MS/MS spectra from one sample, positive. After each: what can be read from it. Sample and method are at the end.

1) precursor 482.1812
84.045 = 11% <C4H6NO+>
96.044 = 9% <C5H6NO+>
98.060 = 11% <C5H8NO+>
105.033 = 45% <C7H5O+>
108.044 = 7% <C6H6NO+>
109.029 = 8% <C6H5O2+>
115.054 = 34% <C9H7+>
124.039 = 19% <C6H6NO2+>
126.055 = 33% <C6H8NO2+>
140.071 = 20% <C7H10NO2+>
141.054 = 6% <C7H9O3+>
143.049 = 15% <C10H7O+>
158.081 = 16% <C7H12NO3+>
178.077 = 9%
182.081 = 31% <C9H12NO3+>
190.078 = 13% <C15H10+•>
191.085 = 100% <C15H11+>
193.101 = 55% <C15H13+>
200.091 = 17% <C9H14NO4+>
203.086 = 30% <C16H11+>
204.093 = 10%
205.101 = 37% <C16H13+>
216.086 = 6% <C9H14NO5+>
219.081 = 56% <C16H11O+>
221.096 = 98% <C16H13O+>
237.091 = 9% <C16H13O2+>
249.091 = 52% <C17H13O2+>
265.083 = 7%
Assignment: Ion formula C26H28NO8+; adduct and structure open. This ion alone may not settle the call. Retention time: 4.1 min.

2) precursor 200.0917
56.050 = 9% <C3H6N+>
68.050 = 5% <C4H6N+>
80.050 = 14% <C5H6N+>
81.034 = 14% <C5H5O+>
83.013 = 4% <C4H3O2+>
84.045 = 18% <C4H6NO+>
94.065 = 5% <C6H8N+>
96.044 = 9% <C5H6NO+>
98.060 = 56% <C5H8NO+>
108.044 = 44% <C6H6NO+>
109.028 = 31% <C6H5O2+>
111.044 = 5% <C6H7O2+>
112.076 = 18% <C6H10NO+>
122.060 = 8% <C7H8NO+>
124.039 = 9% <C6H6NO2+>
126.055 = 58% <C6H8NO2+>
130.086 = 6% <C6H12NO2+>
138.055 = 8% <C7H8NO2+>
140.071 = 62% <C7H10NO2+>
141.055 = 22% <C7H9O3+>
150.055 = 10% <C8H8NO2+>
158.081 = 100% <C7H12NO3+>
182.081 = 67% <C9H12NO3+>
200.092 = 15% <precursor>
Assignment: Ion formula C9H14NO4+; adduct and structure open. May be an in-source fragment of scan 1. Retention time: 4.1 min.

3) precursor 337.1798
67.055 = 13% <C5H7+>
111.044 = 19% <C6H7O2+>
128.062 = 20% <C10H8+•>
135.080 = 22% <C9H11O+>
143.086 = 36% <C11H11+>
155.086 = 18% <C12H11+>
171.080 = 40% <C12H11O+>
173.096 = 75% <C12H13O+>
183.081 = 16% <C13H11O+>
185.096 = 23% <C13H13O+>
197.096 = 18% <C14H13O+>
198.104 = 13% <C14H14O+•>
199.075 = 26% <C13H11O2+>
199.112 = 25% <C14H15O+>
209.096 = 14% <C15H13O+>
211.112 = 15% <C15H15O+>
213.127 = 49% <C15H17O+>
223.112 = 22% <C16H15O+>
225.127 = 23% <C16H17O+>
227.143 = 100% <C16H19O+>
237.127 = 26% <C17H17O+>
239.143 = 16% <C17H19O+>
241.122 = 40% <C16H17O2+>
249.127 = 18% <C18H17O+>
251.143 = 25% <C18H19O+>
291.174 = 28% <C21H23O+>
319.169 = 15% <C22H23O2+>
337.180 = 48% <precursor>
Assignment: Ion formula C22H25O3+; adduct and structure open. Retention time: 4.2 min.

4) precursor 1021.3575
140.071 = 6% <C7H10NO2+>
158.081 = 6% <C7H12NO3+>
182.081 = 4% <C9H12NO3+>
240.084 = 100% <C9H15NNaO5+>
305.078 = 28% <C17H14NaO4+>
522.173 = 82%
Assignment: Tentative composition C52H58N2NaO18+. Retention time: 4.2 min.

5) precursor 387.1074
211.075 = 10% <C14H11O2+>
225.091 = 30% <C15H13O2+>
239.071 = 14% <C15H11O3+>
251.071 = 5%
253.086 = 14% <C16H13O3+>
265.086 = 5% <C17H13O3+>
267.066 = 5% <C16H11O4+>
267.101 = 37% <C17H15O3+>
269.080 = 5%
270.088 = 4%
271.096 = 9% <C16H15O4+>
281.081 = 9% <C17H13O4+>
282.088 = 7%
285.112 = 8% <C17H17O4+>
295.096 = 9% <C18H15O4+>
297.111 = 22%
299.092 = 17% <C17H15O5+>
309.076 = 9% <C18H13O5+>
313.107 = 20% <C18H17O5+>
325.107 = 17% <C19H17O5+>
327.087 = 24% <C18H15O6+>
341.102 = 100% <C19H17O6+>
387.105 = 5% <precursor>
Assignment: C20H19O8+; most likely C20H18O8 as [M+H]+. No structure assigned. Retention time: 4.2 min.
Structure candidates for C20H18O8 [M+H]+, most likely first: Terphenolide, COc1cc(-c2ccc(O)cc2)c(OC)c(O)c1C1=CC(=O)OC1CC(=O)O, p=0.31; COc1c(C2=CC(=O)CC(OC)C(=O)O2)cc(O)c(-c2ccc(O)cc2)c1O, p=0.10; COc1cc(C2=CC(=O)OC2CC(=O)O)c(OC)c(O)c1-c1ccc(O)cc1, p=0.04; none of these, p=0.55

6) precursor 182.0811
61.011 = 5%
67.055 = 3% <C5H7+>
80.050 = 8% <C5H6N+>
81.034 = 4% <C5H5O+>
82.065 = 6% <C5H8N+>
84.081 = 4% <C5H10N+>
94.065 = 29% <C6H8N+>
95.049 = 13% <C6H7O+>
96.044 = 26% <C5H6NO+>
97.028 = 3% <C5H5O2+>
98.060 = 6% <C5H8NO+>
106.029 = 11% <C6H4NO+>
108.044 = 36% <C6H6NO+>
110.060 = 12% <C6H8NO+>
112.076 = 39% <C6H10NO+>
121.052 = 3%
122.060 = 32% <C7H8NO+>
123.044 = 5% <C7H7O2+>
124.039 = 3% <C6H6NO2+>
125.047 = 3%
138.055 = 39% <C7H8NO2+>
140.071 = 51% <C7H10NO2+>
150.055 = 60% <C8H8NO2+>
153.079 = 5%
154.087 = 3% <C8H12NO2+>
159.007 = 25%
176.981 = 3%
182.081 = 100% <precursor>
Assignment: Ion formula C9H12NO3+; adduct and structure open. Retention time: 4.2 min.

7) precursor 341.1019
121.028 = 13% <C7H5O2+>
151.039 = 24% <C8H7O3+>
189.091 = 17% <C12H13O2+>
210.067 = 14% <C14H10O2+•>
217.086 = 35% <C13H13O3+>
221.060 = 9% <C15H9O2+>
225.091 = 93% <C15H13O2+>
235.074 = 11% <C16H11O2+>
237.092 = 11% <C16H13O2+>
251.070 = 24% <C16H11O3+>
253.085 = 40% <C16H13O3+>
254.094 = 17% <C16H14O3+•>
263.071 = 9% <C17H11O3+>
264.078 = 10% <C17H12O3+•>
265.086 = 14% <C17H13O3+>
267.065 = 36% <C16H11O4+>
267.102 = 100% <C17H15O3+>
270.090 = 21% <C16H14O4+•>
281.081 = 22% <C17H13O4+>
282.089 = 21% <C17H14O4+•>
284.105 = 10%
285.112 = 21% <C17H17O4+>
295.095 = 30%
297.113 = 41% <C18H17O4+>
299.091 = 20% <C17H15O5+>
309.075 = 23%
313.107 = 19% <C18H17O5+>
341.101 = 29% <precursor>
Assignment: Ion formula C19H17O6+; adduct and structure open. Possibly an in-source product of scan 5. Retention time: 4.2 min.

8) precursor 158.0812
53.039 = 4% <C4H5+>
56.050 = 19% <C3H6N+>
68.050 = 8% <C4H6N+>
69.034 = 9% <C4H5O+>
70.065 = 8% <C4H8N+>
78.997 = 4%
80.050 = 20% <C5H6N+>
81.034 = 27% <C5H5O+>
82.029 = 5% <C4H4NO+>
82.065 = 4% <C5H8N+>
83.013 = 11% <C4H3O2+>
84.045 = 19% <C4H6NO+>
96.044 = 4% <C5H6NO+>
97.008 = 16%
98.060 = 30% <C5H8NO+>
101.023 = 4% <C4H5O3+>
106.992 = 19%
108.044 = 6% <C6H6NO+>
112.076 = 11% <C6H10NO+>
125.003 = 39%
126.055 = 75% <C6H8NO2+>
130.086 = 6% <C6H12NO2+>
140.070 = 20% <C7H10NO2+>
158.081 = 100% <precursor>
Assignment: Ion formula C7H12NO3+; adduct and structure open. Possibly formed in the source. Retention time: 4.2 min.

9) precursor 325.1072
53.077 = 5%
55.019 = 7% <C3H3O+>
261.055 = 8% <C17H9O3+>
265.085 = 22% <C17H13O3+>
282.089 = 18% <C17H14O4+•>
292.073 = 8% <C18H12O4+•>
310.084 = 18% <C18H14O5+•>
325.107 = 100% <precursor>
Assignment: Ion formula C19H17O5+; adduct and structure open. Retention time: 4.2 min.

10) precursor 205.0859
117.070 = 3% <C9H9+>
131.049 = 4% <C9H7O+>
145.065 = 9% <C10H9O+>
163.075 = 3% <C10H11O2+>
173.060 = 13% <C11H9O2+>
177.091 = 4% <C11H13O2+>
190.062 = 45% <C11H10O3+•>
205.086 = 100% <precursor>
Assignment: Ion formula C12H13O3+; adduct and structure open. Retention time: 4.3 min.

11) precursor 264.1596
95.085 = 11% <C7H11+>
107.049 = 11% <C7H7O+>
112.039 = 13%
119.085 = 11% <C9H11+>
123.080 = 24% <C8H11O+>
125.096 = 8% <C8H13O+>
143.085 = 8% <C11H11+>
145.101 = 12% <C11H13+>
157.101 = 53% <C12H13+>
159.117 = 52% <C12H15+>
169.101 = 18% <C13H13+>
173.133 = 22% <C13H17+>
177.128 = 15% <C12H17O+>
183.117 = 21% <C14H15+>
185.096 = 67% <C13H13O+>
187.112 = 59% <C13H15O+>
200.143 = 7% <C14H18N+>
201.127 = 22% <C14H17O+>
204.138 = 19%
205.122 = 38% <C13H17O2+>
211.112 = 8% <C15H15O+>
218.154 = 15% <C14H20NO+>
219.138 = 14% <C14H19O2+>
228.138 = 16% <C15H18NO+>
229.122 = 82% <C15H17O2+>
246.149 = 100% <C15H20NO2+>
247.133 = 56% <C15H19O3+>
264.160 = 45% <precursor>
Assignment: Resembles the [M+H]+ spectrum of Cycloheximide (CC1CC(C)C(=O)C(C(O)CC2CC(=O)NC(=O)C2)C1, m/z 282.1700); the precursor differs by -H2O. Ion formula C15H22NO3+. Treat the relationship as a lead only. Retention time: 4.4 min.

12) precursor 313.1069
54.894 = 3%
56.945 = 4%
71.085 = 3%
123.161 = 4%
124.052 = 5% <C7H8O2+•>
151.039 = 12% <C8H7O3+>
161.060 = 17% <C10H9O2+>
189.054 = 21% <C11H9O3+>
221.060 = 5% <C15H9O2+>
225.092 = 15% <C15H13O2+>
253.086 = 20% <C16H13O3+>
263.069 = 6%
266.056 = 5%
270.089 = 10% <C16H14O4+•>
271.097 = 6% <C16H15O4+>
281.081 = 28% <C17H13O4+>
285.111 = 20% <C17H17O4+>
295.097 = 5% <C18H15O4+>
298.084 = 13% <C17H14O5+•>
302.062 = 5%
313.107 = 100% <precursor>
Assignment: Ion formula C18H17O5+; adduct and structure open. Retention time: 4.4 min.

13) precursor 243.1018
69.070 = 10% <C5H9+>
131.049 = 21% <C9H7O+>
159.044 = 25% <C10H7O2+>
173.060 = 28% <C11H9O2+>
175.039 = 23% <C10H7O3+>
187.039 = 36% <C11H7O3+>
187.075 = 5% <C12H11O2+>
189.055 = 100% <C11H9O3+>
201.055 = 34% <C12H9O3+>
203.070 = 5% <C12H11O3+>
215.070 = 5% <C13H11O3+>
243.102 = 65% <precursor>
Assignment: Ion formula C15H15O3+; adduct and structure open. Retention time: 4.6 min.

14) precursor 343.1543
137.060 = 82% <C8H9O2+>
145.065 = 25% <C10H9O+>
151.040 = 9% <C8H7O3+>
177.091 = 14% <C11H13O2+>
211.075 = 16% <C14H11O2+>
219.065 = 8% <C12H11O4+>
239.071 = 9% <C15H11O3+>
240.078 = 15% <C15H12O3+•>
241.083 = 6%
243.102 = 6% <C15H15O3+>
256.073 = 10% <C15H12O4+•>
271.096 = 76% <C16H15O4+>
295.821 = 5%
343.154 = 100% <precursor>
Assignment: Ion formula C20H23O5+; adduct and structure open. Retention time: 4.7 min.

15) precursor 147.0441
91.054 = 37% <C7H7+>
119.049 = 100% <C8H7O+>
124.015 = 12%
147.044 = 81% <precursor>
Assignment: Ion formula C9H7O2+; adduct and structure open. Retention time: 4.8 min.

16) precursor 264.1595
82.065 = 10%
95.085 = 12% <C7H11+>
107.085 = 11% <C8H11+>
112.039 = 15%
119.086 = 11% <C9H11+>
123.081 = 25% <C8H11O+>
143.085 = 13% <C11H11+>
145.101 = 12% <C11H13+>
157.101 = 44% <C12H13+>
159.117 = 60% <C12H15+>
163.112 = 11% <C11H15O+>
169.102 = 17% <C13H13+>
173.133 = 21% <C13H17+>
177.128 = 18% <C12H17O+>
183.117 = 32% <C14H15+>
185.096 = 70% <C13H13O+>
187.112 = 76% <C13H15O+>
201.127 = 20% <C14H17O+>
204.138 = 25% <C13H18NO+>
205.122 = 39% <C13H17O2+>
211.112 = 16% <C15H15O+>
218.154 = 12% <C14H20NO+>
219.137 = 14%
228.138 = 25% <C15H18NO+>
229.122 = 100% <C15H17O2+>
246.149 = 94% <C15H20NO2+>
247.133 = 60% <C15H19O3+>
264.159 = 48% <precursor>
Assignment: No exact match. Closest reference: Cycloheximide, CC1CC(C)C(=O)C(C(O)CC2CC(=O)NC(=O)C2)C1 ([M+H]+ 282.1700), shifted by -18.0106 (-H2O). That gives C15H22NO3+. Treat the relationship as a lead only. Retention time: 4.8 min.

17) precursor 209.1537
55.055 = 15% <C4H7+>
57.070 = 10% <C4H9+>
67.055 = 17% <C5H7+>
69.070 = 16% <C5H9+>
79.054 = 26% <C6H7+>
81.070 = 48% <C6H9+>
83.086 = 15% <C6H11+>
93.070 = 71% <C7H9+>
95.086 = 51% <C7H11+>
97.065 = 8% <C6H9O+>
107.049 = 8% <C7H7O+>
107.086 = 97% <C8H11+>
109.101 = 26% <C8H13+>
121.065 = 13% <C8H9O+>
121.101 = 48% <C9H13+>
123.117 = 42% <C9H15+>
131.085 = 23% <C10H11+>
135.080 = 20% <C9H11O+>
135.117 = 15% <C10H15+>
139.076 = 13% <C8H11O2+>
147.116 = 10% <C11H15+>
149.096 = 15% <C10H13O+>
149.133 = 84% <C11H17+>
153.091 = 14% <C9H13O2+>
163.148 = 100% <C12H19+>
173.133 = 29% <C13H17+>
191.143 = 90% <C13H19O+>
209.153 = 73% <precursor>
Assignment: Ion formula C13H21O2+; adduct and structure open. Retention time: 4.8 min.

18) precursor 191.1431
55.018 = 4% <C3H3O+>
67.055 = 5% <C5H7+>
69.070 = 6% <C5H9+>
79.054 = 7% <C6H7+>
81.070 = 15% <C6H9+>
91.054 = 4% <C7H7+>
93.070 = 19% <C7H9+>
95.086 = 11% <C7H11+>
105.070 = 8% <C8H9+>
107.049 = 4% <C7H7O+>
107.086 = 24% <C8H11+>
109.065 = 5% <C7H9O+>
109.101 = 4% <C8H13+>
117.070 = 7% <C9H9+>
119.086 = 7% <C9H11+>
121.065 = 10% <C8H9O+>
121.101 = 12% <C9H13+>
131.086 = 25% <C10H11+>
133.101 = 8% <C10H13+>
135.080 = 14% <C9H11O+>
135.117 = 7% <C10H15+>
145.101 = 10% <C11H13+>
147.117 = 12% <C11H15+>
149.096 = 12% <C10H13O+>
149.132 = 7% <C11H17+>
163.148 = 17% <C12H19+>
173.133 = 29% <C13H17+>
191.143 = 100% <precursor>
Assignment: Ion formula C13H19O+; adduct and structure open. Retention time: 4.8 min.

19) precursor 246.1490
82.065 = 5% <C5H8N+>
112.039 = 3% <C5H6NO2+>
117.069 = 2% <C9H9+>
119.085 = 5% <C9H11+>
121.101 = 3% <C9H13+>
123.080 = 12% <C8H11O+>
143.085 = 3% <C11H11+>
145.101 = 6% <C11H13+>
157.101 = 16% <C12H13+>
159.081 = 3% <C11H11O+>
159.117 = 24% <C12H15+>
169.101 = 13% <C13H13+>
173.132 = 5% <C13H17+>
176.107 = 3% <C11H14NO+>
183.117 = 11% <C14H15+>
184.112 = 2% <C13H14N+>
185.096 = 19% <C13H13O+>
186.127 = 2% <C13H16N+>
187.112 = 41% <C13H15O+>
200.144 = 3% <C14H18N+>
201.127 = 12% <C14H17O+>
202.121 = 4%
204.138 = 42% <C13H18NO+>
211.111 = 4% <C15H15O+>
218.154 = 7% <C14H20NO+>
228.138 = 11% <C15H18NO+>
229.122 = 36% <C15H17O2+>
246.149 = 100% <precursor>
Assignment: Ion formula C15H20NO2+; adduct and structure open. May be an in-source fragment of scan 16. Retention time: 4.9 min.

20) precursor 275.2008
55.055 = 9% <C4H7+>
67.055 = 10% <C5H7+>
69.070 = 5% <C5H9+>
79.054 = 7% <C6H7+>
81.070 = 10% <C6H9+>
83.085 = 5% <C6H11+>
91.054 = 17% <C7H7+>
93.070 = 10% <C7H9+>
95.085 = 11% <C7H11+>
97.101 = 4% <C7H13+>
105.070 = 32% <C8H9+>
107.086 = 12% <C8H11+>
109.101 = 4% <C8H13+>
119.086 = 23% <C9H11+>
121.101 = 8% <C9H13+>
131.086 = 11% <C10H11+>
133.101 = 31% <C10H13+>
135.080 = 5% <C9H11O+>
135.117 = 4% <C10H15+>
145.101 = 15% <C11H13+>
147.117 = 33% <C11H15+>
149.096 = 5% <C10H13O+>
157.101 = 4% <C12H13+>
159.117 = 10% <C12H15+>
161.132 = 7% <C12H17+>
171.117 = 5% <C13H15+>
257.191 = 11% <C18H25O+>
275.201 = 100% <precursor>
Assignment: Ion formula C18H27O2+; adduct and structure open. Retention time: 4.9 min.

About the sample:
MS platform: Q Exactive
Preparation in this study: Natural product library plates analysed by LC-MS/MS, Q Exactive, positive ionisation mode.
Material: natural product library plate
Method: Q Exactive, positive mode
Title: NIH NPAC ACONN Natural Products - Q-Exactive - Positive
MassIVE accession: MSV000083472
